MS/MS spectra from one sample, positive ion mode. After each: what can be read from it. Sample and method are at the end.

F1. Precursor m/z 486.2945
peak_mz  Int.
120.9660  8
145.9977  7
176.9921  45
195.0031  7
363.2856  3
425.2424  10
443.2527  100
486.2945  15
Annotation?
[M+Na]+ of LPE O-18:2, C23H46NO6P. Confidence 0.90. Eluted at 6.6 min.
Annotated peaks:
- m/z 486.2945 C23H46NNaO6P+ (precursor)
- m/z 443.2527 C21H41NaO6P+ (C2H5N lost)
- m/z 425.2424 C21H39NaO5P+ (C2H7NO lost)
- m/z 195.0031 C3H9NaO6P+
- m/z 176.9921 C3H7NaO5P+
- m/z 145.9977 C2H6NNaO3P+

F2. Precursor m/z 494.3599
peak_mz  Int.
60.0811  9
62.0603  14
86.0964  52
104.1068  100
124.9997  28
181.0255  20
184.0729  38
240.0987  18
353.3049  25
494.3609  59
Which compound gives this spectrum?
[M+H]+ of LPC O-17:1, C25H52NO6P. Confidence 0.94. Eluted at 6.8 min.
Annotated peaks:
- m/z 494.3609 C25H53NO6P+ (precursor)
- m/z 353.3049 C22H41O3+
- m/z 240.0987 C8H19NO5P+
- m/z 184.0729 C5H15NO4P+
- m/z 181.0255 C5H10O5P+
- m/z 124.9997 C2H6O4P+
- m/z 104.1068 C5H14NO+
- m/z 86.0964 C5H12N+
- m/z 62.0603 C2H8NO+
- m/z 60.0811 C3H10N+

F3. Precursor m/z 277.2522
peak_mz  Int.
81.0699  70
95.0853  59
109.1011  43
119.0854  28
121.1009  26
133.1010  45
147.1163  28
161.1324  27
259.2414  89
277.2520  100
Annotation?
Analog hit: FA 18:1 | [M+H-H2O]+ | delta +12.0000 | +C. That gives C19H33O+. The formula is firmer than the structure. Eluted at 8.3 min.
Annotated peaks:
- m/z 277.2520 C19H33O+ (precursor)
- m/z 259.2414 C19H31+ (H2O lost)
- m/z 161.1324 C12H17+
- m/z 147.1163 C11H15+
- m/z 133.1010 C10H13+
- m/z 121.1009 C9H13+
- m/z 119.0854 C9H11+
- m/z 109.1011 C8H13+
- m/z 95.0853 C7H11+
- m/z 81.0699 C6H9+

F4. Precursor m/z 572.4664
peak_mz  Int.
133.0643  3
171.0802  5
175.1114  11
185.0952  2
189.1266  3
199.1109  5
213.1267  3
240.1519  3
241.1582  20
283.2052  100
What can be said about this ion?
Ion formula probably C36H62NO4+. Confidence 0.74. Eluted at 9.8 min.
Annotated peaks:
- m/z 283.2052 C20H27O+
- m/z 241.1582 C17H21O+
- m/z 199.1109 C14H15O+
- m/z 175.1114 C12H15O+
- m/z 171.0802 C12H11O+

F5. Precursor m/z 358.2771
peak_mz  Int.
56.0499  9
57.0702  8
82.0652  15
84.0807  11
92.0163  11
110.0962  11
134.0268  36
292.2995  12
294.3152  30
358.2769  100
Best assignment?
Ion C20H40NO2S+; neutral C20H39NO2S, RDBE 2; structure open. Eluted at 8.4 min.
Annotated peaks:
- m/z 358.2769 C20H40NO2S+ (precursor)
- m/z 294.3152 C20H40N+ (O2S lost)
- m/z 292.2995 C20H38N+ (H2O2S lost)
- m/z 134.0268 C4H8NO2S+
- m/z 110.0962 C7H12N+
- m/z 92.0163 C2H6NOS+
- m/z 84.0807 C5H10N+
- m/z 82.0652 C5H8N+
- m/z 57.0702 C4H9+
- m/z 56.0499 C3H6N+

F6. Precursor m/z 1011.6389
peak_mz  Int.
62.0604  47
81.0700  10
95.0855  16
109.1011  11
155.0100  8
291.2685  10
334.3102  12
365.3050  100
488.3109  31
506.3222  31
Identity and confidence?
The ion is C50H97N2O14P2+. Likely class: Glycerophospholipids. This ion alone may not settle the call. Confidence 0.91. Eluted at 6.6 min.
Annotated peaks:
- m/z 365.3050 C23H41O3+
- m/z 334.3102 C22H40NO+
- m/z 291.2685 C20H35O+
- m/z 155.0100 C3H8O5P+
- m/z 109.1011 C8H13+
- m/z 95.0855 C7H11+
- m/z 81.0700 C6H9+
- m/z 62.0604 C2H8NO+

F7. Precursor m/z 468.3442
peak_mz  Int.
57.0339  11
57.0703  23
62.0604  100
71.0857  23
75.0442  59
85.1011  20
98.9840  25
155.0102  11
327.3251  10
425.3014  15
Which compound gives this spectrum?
The ion is C23H51NO6P+. Likely class: Glycerophospholipids. Possibly formed in the source. Confidence 1.00. Eluted at 7.0 min.
Annotated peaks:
- m/z 425.3014 C21H46O6P+ (C2H5N lost)
- m/z 327.3251 C21H43O2+
- m/z 155.0102 C3H8O5P+
- m/z 98.9840 H4O4P+
- m/z 85.1011 C6H13+
- m/z 75.0442 C3H7O2+
- m/z 71.0857 C5H11+
- m/z 62.0604 C2H8NO+
- m/z 57.0703 C4H9+
- m/z 57.0339 C3H5O+

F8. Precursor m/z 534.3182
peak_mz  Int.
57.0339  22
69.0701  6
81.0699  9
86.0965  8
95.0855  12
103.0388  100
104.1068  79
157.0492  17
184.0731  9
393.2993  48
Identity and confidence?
The ion is C31H45NNaO5+. This ion alone may not settle the call. Confidence 0.93. Eluted at 6.9 min.
Annotated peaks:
- m/z 393.2993 C24H41O4+
- m/z 184.0731 C10H11NNaO+
- m/z 157.0492 C7H9O4+
- m/z 104.1068 C5H14NO+
- m/z 103.0388 C4H7O3+
- m/z 95.0855 C7H11+
- m/z 86.0965 C5H12N+
- m/z 81.0699 C6H9+
- m/z 69.0701 C5H9+
- m/z 57.0339 C3H5O+

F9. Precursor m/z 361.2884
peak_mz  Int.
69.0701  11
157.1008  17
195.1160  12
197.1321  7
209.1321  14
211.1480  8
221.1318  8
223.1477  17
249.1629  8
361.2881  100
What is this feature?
The ion is C27H37+. Confidence 0.99. Eluted at 6.8 min.
Annotated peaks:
- m/z 361.2881 C27H37+ (precursor)
- m/z 249.1629 C19H21+
- m/z 223.1477 C17H19+
- m/z 221.1318 C17H17+
- m/z 211.1480 C16H19+
- m/z 209.1321 C16H17+
- m/z 197.1321 C15H17+
- m/z 195.1160 C15H15+
- m/z 157.1008 C12H13+
- m/z 69.0701 C5H9+

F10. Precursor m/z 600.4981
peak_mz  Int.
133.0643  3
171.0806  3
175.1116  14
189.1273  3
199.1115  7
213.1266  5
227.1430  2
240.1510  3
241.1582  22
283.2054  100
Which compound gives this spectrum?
Likely formula C38H62O4 ([M+NH4]+, ion C38H66NO4+). Confidence 0.77. Eluted at 10.1 min.
Annotated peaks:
- m/z 283.2054 C20H27O+
- m/z 241.1582 C17H21O+
- m/z 213.1266 C15H17O+
- m/z 199.1115 C14H15O+
- m/z 175.1116 C12H15O+

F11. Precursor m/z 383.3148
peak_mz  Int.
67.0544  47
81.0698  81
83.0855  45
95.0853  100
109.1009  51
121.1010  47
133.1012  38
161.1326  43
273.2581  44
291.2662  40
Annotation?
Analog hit: MG 18:1 | [M+H]+ | delta +26.0157 | +C2H2. That gives C23H42O4 ([M+H]+). Suggests C2H2 more (two carbons and a double bond). The scaffold is a hypothesis. Eluted at 8.2 min.
Annotated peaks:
- m/z 273.2581 C20H33+
- m/z 161.1326 C12H17+
- m/z 133.1012 C10H13+
- m/z 121.1010 C9H13+
- m/z 109.1009 C8H13+
- m/z 95.0853 C7H11+
- m/z 83.0855 C6H11+
- m/z 81.0698 C6H9+
- m/z 67.0544 C5H7+

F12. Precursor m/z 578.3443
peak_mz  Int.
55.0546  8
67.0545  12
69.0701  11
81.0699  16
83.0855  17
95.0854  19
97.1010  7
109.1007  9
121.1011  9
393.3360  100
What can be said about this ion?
The ion is C28H53NO9P+. Likely class: Glycerophospholipids. Confidence 0.99. Eluted at 7.0 min.
Annotated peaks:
- m/z 393.3360 C25H45O3+
- m/z 121.1011 C9H13+
- m/z 109.1007 C8H13+
- m/z 97.1010 C7H13+
- m/z 95.0854 C7H11+
- m/z 83.0855 C6H11+
- m/z 81.0699 C6H9+
- m/z 69.0701 C5H9+
- m/z 67.0545 C5H7+
- m/z 55.0546 C4H7+

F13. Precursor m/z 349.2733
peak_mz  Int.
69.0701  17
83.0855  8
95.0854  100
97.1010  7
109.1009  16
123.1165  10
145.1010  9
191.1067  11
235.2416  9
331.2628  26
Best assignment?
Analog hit: FA 20:2;O | [M+H-H2O]+ | delta +42.0106 | +C2H2O. That gives C22H37O3+. The formula is firmer than the structure. Eluted at 7.9 min.
Annotated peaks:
- m/z 331.2628 C22H35O2+ (H2O lost)
- m/z 191.1067 C12H15O2+
- m/z 145.1010 C11H13+
- m/z 123.1165 C9H15+
- m/z 109.1009 C8H13+
- m/z 97.1010 C7H13+
- m/z 95.0854 C7H11+
- m/z 83.0855 C6H11+
- m/z 69.0701 C5H9+

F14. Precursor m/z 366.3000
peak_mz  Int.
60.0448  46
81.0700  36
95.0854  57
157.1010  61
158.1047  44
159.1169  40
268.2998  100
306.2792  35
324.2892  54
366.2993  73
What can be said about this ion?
The ion is C22H40NO3+. Confidence 0.98. Eluted at 7.5 min.
Annotated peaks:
- m/z 366.2993 C22H40NO3+ (precursor)
- m/z 324.2892 C20H38NO2+ (C2H2O lost)
- m/z 306.2792 C20H36NO+ (C2H4O2 lost)
- m/z 268.2998 C18H38N+ (C4H2O3 lost)
- m/z 159.1169 C12H15+
- m/z 157.1010 C12H13+
- m/z 95.0854 C7H11+
- m/z 81.0700 C6H9+
- m/z 60.0448 C2H6NO+

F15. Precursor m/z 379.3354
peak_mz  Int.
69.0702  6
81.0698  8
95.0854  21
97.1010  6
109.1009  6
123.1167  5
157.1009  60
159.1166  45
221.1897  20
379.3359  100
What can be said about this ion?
The ion is C28H43+. Confidence 0.93. Eluted at 7.8 min.
Ranked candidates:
- Cc1c2c(cc3c1CCC1(C)C3CCC1C(C)CCC(C)C(C)C)CC(O)CC2 as [M+H-H2O]+ (0.11)
- CC(C)C(C)CCC(C)C1CCC2C3=C(CCC21C)C1(C)CCC(O)CC1=CC3O as [M+H-2H2O]+ (in silico) (0.05)
- something else (0.84)
Annotated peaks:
- m/z 379.3359 C28H43+ (precursor)
- m/z 159.1166 C12H15+
- m/z 157.1009 C12H13+
- m/z 123.1167 C9H15+
- m/z 109.1009 C8H13+
- m/z 97.1010 C7H13+
- m/z 95.0854 C7H11+
- m/z 81.0698 C6H9+
- m/z 69.0702 C5H9+

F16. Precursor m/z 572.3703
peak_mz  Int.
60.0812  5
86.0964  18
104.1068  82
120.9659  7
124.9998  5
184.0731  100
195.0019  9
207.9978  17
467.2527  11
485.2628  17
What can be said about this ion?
Fragments are those of a lysophosphatidylcholine. Mass fits LPC 22:4, C30H54NO7P, as [M+H]+. Eluted at 6.5 min.
Annotated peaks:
- m/z 184.0731 C5H15NO4P+
- m/z 124.9998 C2H6O4P+
- m/z 104.1068 C5H14NO+
- m/z 86.0964 C5H12N+
- m/z 60.0812 C3H10N+

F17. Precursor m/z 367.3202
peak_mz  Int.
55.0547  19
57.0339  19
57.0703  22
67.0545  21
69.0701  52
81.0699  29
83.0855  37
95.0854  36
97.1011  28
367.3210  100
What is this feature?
[M+H-H2O]+ of MG 20:1, C23H44O4. Confidence 0.93. Eluted at 6.7 min.
Annotated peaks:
- m/z 367.3210 C23H43O3+ (precursor)
- m/z 97.1011 C7H13+
- m/z 95.0854 C7H11+
- m/z 83.0855 C6H11+
- m/z 81.0699 C6H9+
- m/z 69.0701 C5H9+
- m/z 67.0545 C5H7+
- m/z 57.0703 C4H9+
- m/z 57.0339 C3H5O+
- m/z 55.0547 C4H7+

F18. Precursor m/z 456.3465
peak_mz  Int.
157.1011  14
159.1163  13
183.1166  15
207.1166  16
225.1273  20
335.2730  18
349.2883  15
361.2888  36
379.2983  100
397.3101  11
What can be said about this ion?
Ion formula probably C29H46NO3+. This ion alone may not settle the call. Confidence 0.89. Eluted at 7.3 min.
Annotated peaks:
- m/z 397.3101 C27H41O2+ (C2H5NO lost)
- m/z 379.2983 C27H39O+ (C2H7NO2 lost)
- m/z 361.2888 C27H37+ (C2H9NO3 lost)
- m/z 349.2883 C26H37+
- m/z 335.2730 C25H35+
- m/z 225.1273 C16H17O+
- m/z 207.1166 C16H15+
- m/z 183.1166 C14H15+
- m/z 159.1163 C12H15+
- m/z 157.1011 C12H13+

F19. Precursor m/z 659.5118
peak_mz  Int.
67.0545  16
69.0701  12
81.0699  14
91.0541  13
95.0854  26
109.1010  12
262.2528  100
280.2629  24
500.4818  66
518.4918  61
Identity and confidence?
Likely formula C36H71N2O6P ([M+H]+, ion C36H72N2O6P+). Likely class: Organic phosphoric acids and derivatives. Confidence 0.97. Eluted at 9.3 min.
Annotated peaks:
- m/z 518.4918 C34H64NO2+
- m/z 500.4818 C34H62NO+
- m/z 280.2629 C18H34NO+
- m/z 262.2528 C18H32N+
- m/z 109.1010 C8H13+
- m/z 95.0854 C7H11+
- m/z 91.0541 C7H7+
- m/z 81.0699 C6H9+
- m/z 69.0701 C5H9+
- m/z 67.0545 C5H7+

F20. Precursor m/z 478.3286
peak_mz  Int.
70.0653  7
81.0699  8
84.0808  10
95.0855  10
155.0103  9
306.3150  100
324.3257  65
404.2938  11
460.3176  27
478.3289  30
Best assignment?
[M+H]+ of LPE O-19:2, C24H48NO6P. Confidence 0.90. Eluted at 6.9 min.
Annotated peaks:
- m/z 478.3289 C24H49NO6P+ (precursor)
- m/z 460.3176 C24H47NO5P+ (H2O lost)
- m/z 324.3257 C21H42NO+
- m/z 306.3150 C21H40N+
- m/z 155.0103 C3H8O5P+
- m/z 95.0855 C7H11+
- m/z 84.0808 C5H10N+
- m/z 81.0699 C6H9+
- m/z 70.0653 C4H8N+

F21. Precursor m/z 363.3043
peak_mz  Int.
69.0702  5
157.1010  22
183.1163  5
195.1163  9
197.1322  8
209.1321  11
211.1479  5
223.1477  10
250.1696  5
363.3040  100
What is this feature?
The ion is C27H39+. Confidence 0.91. Eluted at 7.6 min.
Annotated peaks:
- m/z 363.3040 C27H39+ (precursor)
- m/z 223.1477 C17H19+
- m/z 211.1479 C16H19+
- m/z 209.1321 C16H17+
- m/z 197.1322 C15H17+
- m/z 195.1163 C15H15+
- m/z 183.1163 C14H15+
- m/z 157.1010 C12H13+
- m/z 69.0702 C5H9+

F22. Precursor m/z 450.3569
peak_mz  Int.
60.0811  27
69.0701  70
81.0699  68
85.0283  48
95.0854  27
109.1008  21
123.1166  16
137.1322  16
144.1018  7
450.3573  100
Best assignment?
The ion is C27H48NO4+. Confidence 0.99. Eluted at 6.6 min.
Annotated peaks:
- m/z 450.3573 C27H48NO4+ (precursor)
- m/z 144.1018 C7H14NO2+
- m/z 137.1322 C10H17+
- m/z 123.1166 C9H15+
- m/z 109.1008 C8H13+
- m/z 95.0854 C7H11+
- m/z 85.0283 C4H5O2+
- m/z 81.0699 C6H9+
- m/z 69.0701 C5H9+
- m/z 60.0811 C3H10N+

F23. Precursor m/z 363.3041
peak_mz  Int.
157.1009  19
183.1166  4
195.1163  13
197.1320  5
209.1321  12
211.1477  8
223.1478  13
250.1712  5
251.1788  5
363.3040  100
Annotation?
The ion is C27H39+. Confidence 0.91. Eluted at 6.9 min.
Annotated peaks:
- m/z 363.3040 C27H39+ (precursor)
- m/z 251.1788 C19H23+
- m/z 250.1712 C19H22+•
- m/z 223.1478 C17H19+
- m/z 211.1477 C16H19+
- m/z 209.1321 C16H17+
- m/z 197.1320 C15H17+
- m/z 195.1163 C15H15+
- m/z 183.1166 C14H15+
- m/z 157.1009 C12H13+

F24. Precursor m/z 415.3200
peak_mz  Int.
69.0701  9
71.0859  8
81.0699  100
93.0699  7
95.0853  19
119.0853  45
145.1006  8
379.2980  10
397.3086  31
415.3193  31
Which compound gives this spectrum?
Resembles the [M+H-H2O]+ spectrum of cholestan-6-oxo-3,5-diol (LMST01010126) (CC(C)CCCC(C)C1CCC2C3CC(=O)C4(O)CC(O)CCC4(C)C3CCC12C, m/z 401.3414); the precursor differs by +O -H2. That gives C27H43O3+. The link is tentative. Eluted at 7.9 min.
Annotated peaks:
- m/z 415.3193 C27H43O3+ (precursor)
- m/z 397.3086 C27H41O2+ (H2O lost)
- m/z 379.2980 C27H39O+ (2 H2O lost)
- m/z 145.1006 C11H13+
- m/z 119.0853 C9H11+
- m/z 95.0853 C7H11+
- m/z 93.0699 C7H9+
- m/z 81.0699 C6H9+
- m/z 71.0859 C5H11+
- m/z 69.0701 C5H9+

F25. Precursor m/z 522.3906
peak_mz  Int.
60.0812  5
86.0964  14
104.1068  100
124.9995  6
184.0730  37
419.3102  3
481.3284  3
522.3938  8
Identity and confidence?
[M+H]+ of LPC O-19:1, C27H56NO6P. Confidence 0.94. Eluted at 6.9 min.
Annotated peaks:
- m/z 522.3938 C27H57NO6P+ (precursor)
- m/z 184.0730 C5H15NO4P+
- m/z 124.9995 C2H6O4P+
- m/z 104.1068 C5H14NO+
- m/z 86.0964 C5H12N+
- m/z 60.0812 C3H10N+

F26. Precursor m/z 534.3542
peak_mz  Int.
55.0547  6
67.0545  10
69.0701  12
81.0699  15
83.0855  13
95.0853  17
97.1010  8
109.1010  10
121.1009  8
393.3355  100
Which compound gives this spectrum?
[M+H]+ of LPE 22:2, C27H52NO7P (rule-based lipid annotation). Double-bond position and branching are not determined. Eluted at 7.1 min.
Annotated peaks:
- m/z 393.3355 C25H45O3+
- m/z 121.1009 C9H13+
- m/z 109.1010 C8H13+
- m/z 97.1010 C7H13+
- m/z 95.0853 C7H11+
- m/z 83.0855 C6H11+
- m/z 81.0699 C6H9+
- m/z 69.0701 C5H9+
- m/z 67.0545 C5H7+
- m/z 55.0547 C4H7+

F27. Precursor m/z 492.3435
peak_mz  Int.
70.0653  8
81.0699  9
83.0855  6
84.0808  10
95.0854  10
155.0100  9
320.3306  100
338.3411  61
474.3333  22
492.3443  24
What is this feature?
[M+H]+ of LPE O-20:2, C25H50NO6P. Confidence 0.93. Eluted at 7.1 min.
Annotated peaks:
- m/z 492.3443 C25H51NO6P+ (precursor)
- m/z 474.3333 C25H49NO5P+ (H2O lost)
- m/z 338.3411 C22H44NO+
- m/z 320.3306 C22H42N+
- m/z 155.0100 C3H8O5P+
- m/z 95.0854 C7H11+
- m/z 84.0808 C5H10N+
- m/z 83.0855 C6H11+
- m/z 81.0699 C6H9+
- m/z 70.0653 C4H8N+

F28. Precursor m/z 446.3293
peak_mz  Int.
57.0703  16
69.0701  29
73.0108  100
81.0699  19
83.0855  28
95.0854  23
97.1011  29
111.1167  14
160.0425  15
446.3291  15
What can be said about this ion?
The ion is C24H48NO4S+. Confidence 0.97. Eluted at 7.0 min.
Annotated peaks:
- m/z 446.3291 C24H48NO4S+ (precursor)
- m/z 160.0425 C6H10NO2S+
- m/z 111.1167 C8H15+
- m/z 97.1011 C7H13+
- m/z 95.0854 C7H11+
- m/z 83.0855 C6H11+
- m/z 81.0699 C6H9+
- m/z 73.0108 C3H5S+
- m/z 69.0701 C5H9+
- m/z 57.0703 C4H9+

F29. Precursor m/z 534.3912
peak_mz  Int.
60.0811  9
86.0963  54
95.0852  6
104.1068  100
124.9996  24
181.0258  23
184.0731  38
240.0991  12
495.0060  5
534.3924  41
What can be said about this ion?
The ion is C28H57NO6P+. Likely class: Glycerophospholipids. Confidence 0.99. Eluted at 7.3 min.
Annotated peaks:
- m/z 534.3924 C28H57NO6P+ (precursor)
- m/z 240.0991 C8H19NO5P+
- m/z 184.0731 C5H15NO4P+
- m/z 181.0258 C5H10O5P+
- m/z 124.9996 C2H6O4P+
- m/z 104.1068 C5H14NO+
- m/z 95.0852 C7H11+
- m/z 86.0963 C5H12N+
- m/z 60.0811 C3H10N+

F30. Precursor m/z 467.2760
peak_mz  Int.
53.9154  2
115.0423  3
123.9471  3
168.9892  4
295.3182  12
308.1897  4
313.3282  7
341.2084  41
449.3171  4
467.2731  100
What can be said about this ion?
Unassigned. Eluted at 7.3 min.

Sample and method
Source given for the study: environmental samples
MS platform: Q Exactive
Method: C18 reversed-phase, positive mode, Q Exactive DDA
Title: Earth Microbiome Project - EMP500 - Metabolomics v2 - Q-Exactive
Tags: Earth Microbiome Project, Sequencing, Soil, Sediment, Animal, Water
